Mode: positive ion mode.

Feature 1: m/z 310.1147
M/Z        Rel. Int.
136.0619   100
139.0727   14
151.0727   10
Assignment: Likely formula C12H15N5O5 ([M+H]+, ion C12H16N5O5+). Likely class: Purine nucleosides. It comes off at 25 s.
Possible structures for C12H15N5O5 [M+H]+ (probability): CC(=O)OC1C(O)C(CO)OC1n1cnc2c(N)ncnc21 (0.09); CC(=O)OC1C(CO)OC(n2cnc3c(N)ncnc32)C1O (0.08); none of these (0.83)
Fragment ions: m/z 136.0619 C5H6N5+

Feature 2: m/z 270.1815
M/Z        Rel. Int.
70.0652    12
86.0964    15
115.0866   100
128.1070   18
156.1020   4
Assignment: Likely formula C13H23N3O3 ([M+H]+, ion C13H24N3O3+). Likely class: Carboxylic acids and derivatives. It comes off at 163 s.
Fragment ions: m/z 70.0652 C4H8N+; m/z 86.0964 C5H12N+; m/z 115.0866 C5H11N2O+; m/z 128.1070 C7H14NO+; m/z 156.1020 C8H14NO2+

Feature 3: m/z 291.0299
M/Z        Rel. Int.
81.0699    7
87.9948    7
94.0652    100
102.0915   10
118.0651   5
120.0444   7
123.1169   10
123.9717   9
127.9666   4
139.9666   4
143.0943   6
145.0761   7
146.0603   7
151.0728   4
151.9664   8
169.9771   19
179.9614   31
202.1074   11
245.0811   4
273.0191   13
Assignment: Likely formula C11H12Cl2N2O3 ([M+H]+, ion C11H13Cl2N2O3+). It comes off at 171 s.
Possible structures for C11H12Cl2N2O3 [M+H]+ (probability): Nc1ccc(C(=O)C(CO)NC(=O)C(Cl)Cl)cc1 (0.13); O=C(NC(CO)C(=O)Nc1ccccc1)C(Cl)Cl (in silico) (0.11); none of these (0.76)
Fragment ions: m/z 81.0699 C6H9+; m/z 87.9948 C3H3ClN+; m/z 94.0652 C6H8N+; m/z 102.0915 C5H12NO+; m/z 118.0651 C8H8N+; m/z 120.0444 C7H6NO+; m/z 123.9717 C3H4Cl2N+; m/z 127.9666 C2H4Cl2NO+; m/z 139.9666 C3H4Cl2NO+; m/z 145.0761 C9H9N2+; m/z 146.0603 C9H8NO+; m/z 151.9664 C4H4Cl2NO+; m/z 169.9771 C4H6Cl2NO2+; m/z 179.9614 C5H4Cl2NO2+; m/z 273.0191 C11H11Cl2N2O2+ (H2O lost)

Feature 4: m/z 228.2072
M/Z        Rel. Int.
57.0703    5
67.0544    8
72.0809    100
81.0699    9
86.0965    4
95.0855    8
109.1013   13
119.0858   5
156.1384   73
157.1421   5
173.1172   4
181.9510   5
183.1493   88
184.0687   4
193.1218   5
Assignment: Composition C12H26N3O+; not identified further. It comes off at 213 s.
Fragment ions: m/z 57.0703 C4H9+; m/z 67.0544 C5H7+; m/z 72.0809 C4H10N+; m/z 81.0699 C6H9+; m/z 86.0965 C5H12N+; m/z 95.0855 C7H11+; m/z 109.1013 C8H13+; m/z 119.0858 C9H11+; m/z 156.1384 C9H18NO+ (C3H8N2 lost); m/z 183.1493 C10H19N2O+ (C2H7N lost)

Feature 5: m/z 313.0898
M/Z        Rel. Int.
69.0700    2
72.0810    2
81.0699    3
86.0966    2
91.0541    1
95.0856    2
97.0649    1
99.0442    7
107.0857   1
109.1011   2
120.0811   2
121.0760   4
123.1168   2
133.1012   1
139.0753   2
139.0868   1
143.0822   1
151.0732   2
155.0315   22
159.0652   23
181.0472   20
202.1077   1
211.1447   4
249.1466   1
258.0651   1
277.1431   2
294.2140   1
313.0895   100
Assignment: Likely formula C12H18O8 ([M+Na]+, ion C12H18NaO8+). It comes off at 226 s.
Possible structures for C12H18O8 [M+Na]+ (probability): COC(=O)CCC(=O)OCCOC(=O)CCC(=O)OC (0.09); 5-[2-(4-carboxybutanoyloxy)ethoxy]-5-oxopentanoic acid, O=C(O)CCCC(=O)OCCOC(=O)CCCC(=O)O (0.04); none of these (0.87)
Fragment ions: m/z 69.0700 C5H9+; m/z 81.0699 C6H9+; m/z 91.0541 C7H7+; m/z 95.0856 C7H11+; m/z 97.0649 C6H9O+; m/z 99.0442 C5H7O2+; m/z 107.0857 C8H11+; m/z 109.1011 C8H13+; m/z 123.1168 C9H15+; m/z 133.1012 C10H13+; m/z 139.0753 C8H11O2+; m/z 151.0732 C7H12NaO2+; m/z 155.0315 C5H8NaO4+; m/z 159.0652 C7H11O4+; m/z 181.0472 C7H10NaO4+; m/z 313.0895 C12H18NaO8+ (precursor)

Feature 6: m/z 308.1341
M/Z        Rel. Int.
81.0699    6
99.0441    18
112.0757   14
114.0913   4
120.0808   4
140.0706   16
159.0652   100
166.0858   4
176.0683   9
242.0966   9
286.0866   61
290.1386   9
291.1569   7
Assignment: Likely formula C12H18O8 ([M+NH4]+, ion C12H22NO8+). It comes off at 226 s.
Fragment ions: m/z 81.0699 C6H9+; m/z 99.0441 C5H7O2+; m/z 159.0652 C7H11O4+; m/z 166.0858 C9H12NO2+

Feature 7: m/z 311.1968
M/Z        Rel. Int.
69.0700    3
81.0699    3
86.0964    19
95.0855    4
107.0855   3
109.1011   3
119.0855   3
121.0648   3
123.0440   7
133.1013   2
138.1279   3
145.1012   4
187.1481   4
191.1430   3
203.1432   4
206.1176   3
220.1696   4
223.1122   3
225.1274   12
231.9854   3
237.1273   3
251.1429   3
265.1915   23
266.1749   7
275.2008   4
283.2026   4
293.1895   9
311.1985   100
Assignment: Tentative composition C16H27N2O4+. It comes off at 269 s.
Fragment ions: m/z 69.0700 C5H9+; m/z 81.0699 C6H9+; m/z 86.0964 C5H12N+; m/z 95.0855 C7H11+; m/z 107.0855 C8H11+; m/z 109.1011 C8H13+; m/z 119.0855 C9H11+; m/z 121.0648 C8H9O+; m/z 123.0440 C7H7O2+; m/z 133.1013 C10H13+; m/z 138.1279 C9H16N+; m/z 145.1012 C11H13+; m/z 187.1481 C14H19+; m/z 191.1430 C13H19O+; m/z 203.1432 C14H19O+; m/z 206.1176 C12H16NO2+; m/z 220.1696 C14H22NO+ (C2H5NO3 lost); m/z 265.1915 C15H25N2O2+ (CH2O2 lost); m/z 266.1749 C15H24NO3+ (CH3NO lost); m/z 283.2026 C15H27N2O3+ (CO lost); m/z 311.1985 C16H27N2O4+ (precursor)

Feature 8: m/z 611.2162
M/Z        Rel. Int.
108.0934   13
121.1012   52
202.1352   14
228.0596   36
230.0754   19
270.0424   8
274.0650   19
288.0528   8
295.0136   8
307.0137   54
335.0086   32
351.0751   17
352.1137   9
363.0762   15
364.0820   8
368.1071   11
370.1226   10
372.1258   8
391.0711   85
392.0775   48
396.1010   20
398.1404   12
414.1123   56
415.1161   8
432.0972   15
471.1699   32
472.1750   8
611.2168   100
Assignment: The ion is best explained as C31H28FN8O5+. It comes off at 281 s.
Fragment ions: m/z 108.0934 C3H11FN3+; m/z 202.1352 C9H17FN3O+; m/z 228.0596 C6H8N6O4+•; m/z 230.0754 C6H10N6O4+•; m/z 288.0528 C12H7FN5O3+; m/z 351.0751 C15H8FN8O2+; m/z 352.1137 C24H15FNO+; m/z 372.1258 C21H15FN5O+; m/z 432.0972 C26H14N3O4+; m/z 471.1699 C24H20FN8O2+; m/z 611.2168 C31H28FN8O5+ (precursor)

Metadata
Organism: Alternaria
Instrument: Q Exactive
Sample metadata: material: fungal culture extract; extract: ethyl acetate; time: 3 weeks; method: C18 reverse phase, positive ESI, Q Exactive
Study: Chemical and Genetic Fungal Diversity
